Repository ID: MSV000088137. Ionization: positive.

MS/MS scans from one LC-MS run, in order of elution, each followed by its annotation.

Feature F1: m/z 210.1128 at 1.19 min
(62.0604; 1.00) C2H8NO+;(107.0492; 0.76) C7H7O+;(149.0598; 0.37) C9H9O2+;(210.1127; 0.32) C11H16NO3+ precursor;(192.1022; 0.20) C11H14NO2+;(105.0335; 0.17) C7H5O+;(197.0562; 0.16);(87.0440; 0.12) C4H7O2+;(193.9302; 0.10);(193.0865; 0.08) C11H13O3+;(166.0864; 0.08) C9H12NO2+;(164.1071; 0.07) C10H14NO+;(111.0918; 0.07);(164.0708; 0.07) C9H10NO2+;(108.0525; 0.07);(137.0601; 0.07) C8H9O2+;(121.0648; 0.06) C8H9O+;(109.0761; 0.06);(110.0601; 0.06) C6H8NO+;(109.0649; 0.06) C7H9O+;(192.0657; 0.05);(187.9170; 0.05)
ID: The ion is C11H16NO3+. (p = 0.99)

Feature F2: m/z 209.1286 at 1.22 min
(209.1286; 1.00) C11H17N2O2+ precursor;(62.0604; 0.19) C2H8NO+;(107.0492; 0.15) C7H7O+;(147.0919; 0.09) C9H11N2+;(109.0762; 0.07) C6H9N2+;(149.0599; 0.05) C9H9O2+;(192.1022; 0.04) C11H14NO2+;(191.1183; 0.04) C11H15N2O+;(55.0547; 0.03) C4H7+;(193.0865; 0.02);(105.0335; 0.02) C7H5O+;(87.0441; 0.02) C4H7O2+;(101.0597; 0.02) C5H9O2+;(135.0918; 0.02) C8H11N2+;(191.0706; 0.02);(148.0952; 0.01);(163.0755; 0.01) C10H11O2+;(182.0816; 0.01);(137.0600; 0.01) C8H9O2+;(164.0708; 0.01) C9H10NO2+;(164.1070; 0.01) C10H14NO+;(99.0440; 0.01) C5H7O2+
ID: The ion is C11H17N2O2+. (p = 0.95)

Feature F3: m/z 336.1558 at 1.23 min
(276.1342; 1.00) C14H18N3O3+;(258.1236; 0.44) C14H16N3O2+;(336.1573; 0.29) C16H22N3O5+ precursor;(318.1447; 0.28) C16H20N3O4+;(246.1236; 0.21) C13H16N3O2+;(277.1380; 0.19);(300.1343; 0.17) C16H18N3O3+;(272.1398; 0.08) C15H18N3O2+;(259.1272; 0.06);(319.1490; 0.06);(240.1135; 0.06) C14H14N3O+;(84.0810; 0.06) C5H10N+;(230.1288; 0.05) C13H16N3O+;(306.1465; 0.05);(301.1385; 0.05);(207.1136; 0.05) C11H15N2O2+;(180.1021; 0.05) C10H14NO2+;(116.0709; 0.04) C5H10NO2+;(282.1241; 0.04) C16H16N3O2+;(188.0712; 0.04) C11H10NO2+;(101.0598; 0.04);(290.1514; 0.04)
ID: Ion C16H22N3O5+, likely [M+H]+ of C16H21N3O5; structure open. (p = 0.93)

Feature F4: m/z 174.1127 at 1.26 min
(97.0648; 1.00) C6H9O+;(156.1019; 0.52) C8H14NO2+;(141.0913; 0.44);(139.0756; 0.23) C8H11O2+;(69.0702; 0.15) C5H9+;(111.0805; 0.14) C7H11O+;(146.0602; 0.14);(157.0859; 0.12) C8H13O3+;(95.0855; 0.10) C7H11+;(125.0027; 0.08);(93.0699; 0.06) C7H9+;(130.0652; 0.05);(106.9920; 0.05);(123.0805; 0.05);(157.1051; 0.05);(98.0681; 0.05);(100.1120; 0.05) C6H14N+;(99.0441; 0.04) C5H7O2+;(114.0915; 0.04) C6H12NO+;(174.1129; 0.04) C8H16NO3+ precursor;(81.0700; 0.04) C6H9+;(138.0915; 0.03)
ID: The ion is C8H16NO3+. (p = 0.94)

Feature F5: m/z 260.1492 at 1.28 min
(86.0964; 1.00) C5H12N+;(100.0757; 0.95) C5H10NO+;(208.0970; 0.83) C11H14NO3+;(132.1022; 0.66) C6H14NO2+;(109.0285; 0.65) C6H5O2+;(244.1182; 0.39) C11H18NO5+;(260.1499; 0.33) C12H22NO5+ precursor;(95.0491; 0.33) C6H7O+;(84.0444; 0.29) C4H6NO+;(109.0651; 0.27) C7H9O+;(151.0758; 0.25) C9H11O2+;(99.0442; 0.23) C5H7O2+;(101.0598; 0.22) C5H9O2+;(227.0921; 0.22);(209.1179; 0.22);(127.0394; 0.21) C6H7O3+;(244.0976; 0.20);(152.0712; 0.20);(198.1130; 0.19) C10H16NO3+;(225.0764; 0.19);(196.0975; 0.19) C10H14NO3+;(197.1291; 0.18)
ID: Ion C12H22NO5+, likely [M+H]+ of C12H21NO5; structure open. (p = 0.94)

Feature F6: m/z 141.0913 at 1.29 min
(97.0648; 1.00) C6H9O+;(113.9638; 0.55);(72.9374; 0.18);(131.9745; 0.11);(90.9477; 0.10);(55.0183; 0.08) C3H3O+;(95.0855; 0.08) C7H11+;(56.9427; 0.07);(98.0682; 0.07);(81.0700; 0.07) C6H9+;(141.0913; 0.05) C8H13O2+ precursor;(120.0238; 0.04);(123.0805; 0.04);(71.0494; 0.03);(113.0962; 0.03);(85.0649; 0.02);(67.0546; 0.02);(97.9688; 0.01);(107.0856; 0.01);(72.0810; 0.01);(108.9583; 0.01);(55.0547; 0.01)
ID: The ion is C8H13O2+. (p = 1.00).
Possible structures for C8H12O2 [M+H]+ (probability): ethenyl hex-2-enoate, C=COC(=O)C=CCCC, p=23%; 6-ethenoxyhex-1-en-3-one, C=COCCCC(=O)C=C, p=7%; CCCC=CC(=O)CC=O (in silico), p=5%; 5-oxooct-6-enal, CC=CC(=O)CCCC=O, p=4%; ethenyl 4-methylpent-2-enoate, C=COC(=O)C=CC(C)C, p=4%; none of these, p=57%

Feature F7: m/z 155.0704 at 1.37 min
(67.0546; 1.00) C5H7+;(95.0492; 0.99) C6H7O+;(81.0700; 0.91) C6H9+;(111.0442; 0.83) C6H7O2+;(97.0649; 0.76) C6H9O+;(109.0649; 0.53) C7H9O+;(113.9638; 0.52);(155.0705; 0.33) C8H11O3+ precursor;(99.0441; 0.31) C5H7O2+;(95.0855; 0.30);(137.0601; 0.26) C8H9O2+;(83.0493; 0.24) C5H7O+;(111.0805; 0.20) C7H11O+;(93.0700; 0.19) C7H9+;(127.0756; 0.19) C7H11O2+;(72.9374; 0.18);(79.0544; 0.14) C6H7+;(69.0702; 0.13) C5H9+;(85.0285; 0.13) C4H5O2+;(85.0649; 0.13) C5H9O+;(139.0757; 0.13);(71.0495; 0.11) C4H7O+
ID: The ion is C8H11O3+. (p = 1.00)

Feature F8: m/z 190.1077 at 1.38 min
(137.0600; 1.00) C8H9O2+;(173.0810; 0.90) C8H13O4+;(155.0703; 0.49) C8H11O3+;(109.0649; 0.18) C7H9O+;(127.0756; 0.16) C7H11O2+;(81.0700; 0.14) C6H9+;(111.0441; 0.10) C6H7O2+;(138.0633; 0.09);(174.0844; 0.09);(156.0736; 0.04);(93.0699; 0.02);(81.0336; 0.02);(190.1076; 0.02) C8H16NO4+ precursor;(128.0789; 0.02);(130.0502; 0.02);(110.0682; 0.02);(130.0654; 0.01);(85.0649; 0.01);(145.0862; 0.01);(167.9773; 0.01);(119.0491; 0.01);(111.0804; 0.01)
ID: Ion C8H16NO4+, likely [M+NH4]+ of C8H12O4; structure open. (p = 0.96)
